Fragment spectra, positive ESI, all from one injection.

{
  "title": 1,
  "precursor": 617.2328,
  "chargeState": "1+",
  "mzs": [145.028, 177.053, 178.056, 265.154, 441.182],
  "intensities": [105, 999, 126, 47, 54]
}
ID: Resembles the [M+H]+ spectrum of Diferuloyl putrescine (COc1cc(C=CC(=O)NCCCCNC(=O)C=Cc2ccc(O)c(OC)c2)ccc1O, m/z 441.2020); the precursor differs by +C6H8O6. That gives C30H36N2O12 ([M+H]+). Treat the relationship as a lead only. RT = 3.6 min.
Annotated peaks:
265.154: C14H21N2O3+
177.053: C10H9O3+
145.028: C9H5O2+

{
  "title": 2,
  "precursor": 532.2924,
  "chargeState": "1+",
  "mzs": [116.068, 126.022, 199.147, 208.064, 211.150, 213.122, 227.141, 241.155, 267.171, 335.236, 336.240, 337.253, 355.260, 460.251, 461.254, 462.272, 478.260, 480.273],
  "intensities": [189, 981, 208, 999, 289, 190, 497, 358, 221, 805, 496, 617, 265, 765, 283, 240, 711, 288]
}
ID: Likely formula C26H45NO8S ([M+H]+, ion C26H46NO8S+). Class: Steroids and steroid derivatives. RT = 4.2 min.
Possible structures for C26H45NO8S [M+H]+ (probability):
0.05 CC(CCC(=O)NCCS(=O)(=O)O)C1CCC2C3C(O)CC4C(O)C(O)CCC4(C)C3CC(O)C12C
0.04 CC(CCC(=O)NCCS(=O)(=O)O)C1CCC2C3C(O)C(O)C4CC(O)CCC4(C)C3CC(O)C12C (in silico)
0.04 CC(CCC(=O)NCCS(=O)(=O)O)C1CCC2(O)C3C(O)CC4CC(O)CC(O)C4(C)C3CCC12C
0.87 something else
Annotated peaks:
478.260: C26H40NO5S+ (loss of 3 H2O)
460.251: C26H38NO4S+ (loss of H8O4)
337.253: C24H33O+
335.236: C24H31O+
227.141: C16H19O+
211.150: C13H23S+
208.064: C7H14NO4S+
199.147: C15H19+
126.022: C2H8NO3S+

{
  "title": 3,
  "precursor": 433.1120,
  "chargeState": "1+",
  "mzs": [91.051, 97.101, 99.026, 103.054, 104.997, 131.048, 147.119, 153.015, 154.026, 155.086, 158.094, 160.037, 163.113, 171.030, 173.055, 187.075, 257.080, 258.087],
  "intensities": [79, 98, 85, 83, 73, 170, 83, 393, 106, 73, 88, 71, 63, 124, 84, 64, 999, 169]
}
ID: Composition C21H21O10+; not identified further. RT = 4.5 min.
Annotated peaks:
258.087: C15H14O4+•
257.080: C15H13O4+
187.075: C12H11O2+
154.026: C7H6O4+•
131.048: C9H7O+
103.054: C8H7+
97.101: C7H13+

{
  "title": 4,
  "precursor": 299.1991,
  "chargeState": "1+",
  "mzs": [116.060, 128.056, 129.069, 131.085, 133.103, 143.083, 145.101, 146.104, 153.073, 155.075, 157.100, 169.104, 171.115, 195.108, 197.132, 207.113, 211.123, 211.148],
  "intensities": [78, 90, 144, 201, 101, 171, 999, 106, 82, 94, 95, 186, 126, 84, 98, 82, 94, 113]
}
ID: Composition C20H27O2+; not identified further. RT = 4.9 min.
Annotated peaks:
211.148: C16H19+ (loss of C4H8O2)
197.132: C15H17+
145.101: C11H13+
131.085: C10H11+
129.069: C10H9+

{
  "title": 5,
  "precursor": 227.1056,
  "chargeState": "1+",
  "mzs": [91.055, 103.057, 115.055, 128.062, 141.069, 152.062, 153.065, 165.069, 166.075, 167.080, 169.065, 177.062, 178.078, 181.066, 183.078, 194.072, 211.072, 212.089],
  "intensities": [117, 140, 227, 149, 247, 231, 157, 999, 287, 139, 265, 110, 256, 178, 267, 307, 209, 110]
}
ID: Likely formula C15H14O2 ([M+H]+, ion C15H15O2+). RT = 4.9 min.
Possible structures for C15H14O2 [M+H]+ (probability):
0.30 Pinosylvin methyl ether, COc1cc(O)cc(C=Cc2ccccc2)c1
0.04 2-methoxy-5-[(E)-2-phenylethenyl]phenol, COc1ccc(C=Cc2ccccc2)cc1O
0.04 5-methoxy-2-[(E)-2-phenylethenyl]phenol, COc1ccc(C=Cc2ccccc2)c(O)c1
0.62 something else
Annotated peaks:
194.072: C14H10O+•
178.078: C14H10+•
169.065: C12H9O+ (loss of C3H6O)
165.069: C13H9+ (loss of C2H6O2)
152.062: C12H8+•
141.069: C11H9+ (loss of C4H6O2)
128.062: C10H8+•

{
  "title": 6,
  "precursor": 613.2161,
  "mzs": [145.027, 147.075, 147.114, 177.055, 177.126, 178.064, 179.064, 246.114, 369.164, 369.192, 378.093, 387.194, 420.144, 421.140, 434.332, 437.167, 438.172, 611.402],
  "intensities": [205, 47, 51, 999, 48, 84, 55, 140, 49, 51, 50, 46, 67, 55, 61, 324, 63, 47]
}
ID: Unassigned. RT = 5.2 min

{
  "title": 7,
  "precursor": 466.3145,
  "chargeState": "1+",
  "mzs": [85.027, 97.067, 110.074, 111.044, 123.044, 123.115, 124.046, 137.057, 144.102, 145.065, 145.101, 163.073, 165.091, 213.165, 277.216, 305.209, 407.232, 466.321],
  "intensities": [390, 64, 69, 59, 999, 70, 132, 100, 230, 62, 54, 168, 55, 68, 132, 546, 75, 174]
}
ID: Composition C26H44NO6+; not identified further. RT = 5.2 min.
Annotated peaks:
305.209: C19H29O3+
277.216: C18H29O2+
165.091: C10H13O2+
145.101: C11H13+
145.065: C10H9O+
144.102: C7H14NO2+
123.044: C7H7O2+
111.044: C6H7O2+

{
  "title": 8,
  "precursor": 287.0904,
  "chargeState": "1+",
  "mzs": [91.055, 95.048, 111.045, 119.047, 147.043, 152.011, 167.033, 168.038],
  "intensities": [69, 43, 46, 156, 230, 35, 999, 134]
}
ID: Sakuranetin, C16H14O5, [M+H]+, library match (level 2). SMILES COc1cc(O)c2c(c1)OC(c1ccc(O)cc1)CC2=O. RT = 5.6 min.
Annotated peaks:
167.033: C8H7O4+
111.045: C6H7O2+
95.048: C6H7O+ from *c1ccc(O)cc1
91.055: C7H7+ benzyl/tropylium

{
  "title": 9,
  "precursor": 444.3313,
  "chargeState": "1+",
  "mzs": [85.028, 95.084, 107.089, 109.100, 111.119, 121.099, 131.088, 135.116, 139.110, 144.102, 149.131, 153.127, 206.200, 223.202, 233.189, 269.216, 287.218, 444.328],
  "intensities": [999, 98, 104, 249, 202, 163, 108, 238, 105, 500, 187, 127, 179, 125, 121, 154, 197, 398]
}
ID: [M+H]+ of CAR 17:1;O2, C24H45NO6 (rule-based lipid annotation). RT = 6.6 min.
Annotated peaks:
444.328: precursor
233.189: C16H25O+
153.127: C10H17O+
149.131: C11H17+
144.102: C7H14NO2+
135.116: C10H15+
85.028: C4H5O2+

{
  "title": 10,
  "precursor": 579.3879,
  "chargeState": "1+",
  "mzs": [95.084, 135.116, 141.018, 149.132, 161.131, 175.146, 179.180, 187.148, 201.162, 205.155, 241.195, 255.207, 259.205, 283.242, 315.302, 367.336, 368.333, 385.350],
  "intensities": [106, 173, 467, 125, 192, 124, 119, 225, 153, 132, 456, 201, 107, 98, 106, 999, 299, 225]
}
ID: Composition C33H55O8+; not identified further. RT = 6.9 min.
Annotated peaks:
367.336: C27H43+
283.242: C21H31+
259.205: C18H27O+
241.195: C18H25+
187.148: C14H19+
179.180: C13H23+
161.131: C12H17+
149.132: C11H17+
141.018: C6H5O4+
135.116: C10H15+
95.084: C7H11+

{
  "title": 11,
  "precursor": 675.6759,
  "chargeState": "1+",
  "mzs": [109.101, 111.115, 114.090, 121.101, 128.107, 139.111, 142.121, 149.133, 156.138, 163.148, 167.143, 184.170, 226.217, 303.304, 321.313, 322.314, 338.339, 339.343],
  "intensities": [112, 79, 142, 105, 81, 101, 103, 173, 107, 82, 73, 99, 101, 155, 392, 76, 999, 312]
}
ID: Composition C44H87N2O2+; not identified further. RT = 9.7 min.
Annotated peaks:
338.339: C22H44NO+
321.313: C22H41O+
303.304: C22H39+
226.217: C14H28NO+
167.143: C11H19O+
163.148: C12H19+
156.138: C9H18NO+
149.133: C11H17+
139.111: C9H15O+
128.107: C7H14NO+
121.101: C9H13+
114.090: C6H12NO+
109.101: C8H13+

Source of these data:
Organism: Mus musculus
MS platform: maXis
Preparation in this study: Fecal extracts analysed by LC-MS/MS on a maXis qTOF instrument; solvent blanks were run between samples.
Study design: Mouse fecal samples were collected longitudinally before and after antibiotic treatment, with mice gavaged with different bile acids. The design follows each mouse over time: pre-antibiotic, during treatment, and recovery.
Run details: method: maXis qTOF, LC-MS/MS; time: week 1; treatment: antibiotics (ampicillin, vancomycin, neomycin, metronidazole) and bile acid gavage; material: feces
Title: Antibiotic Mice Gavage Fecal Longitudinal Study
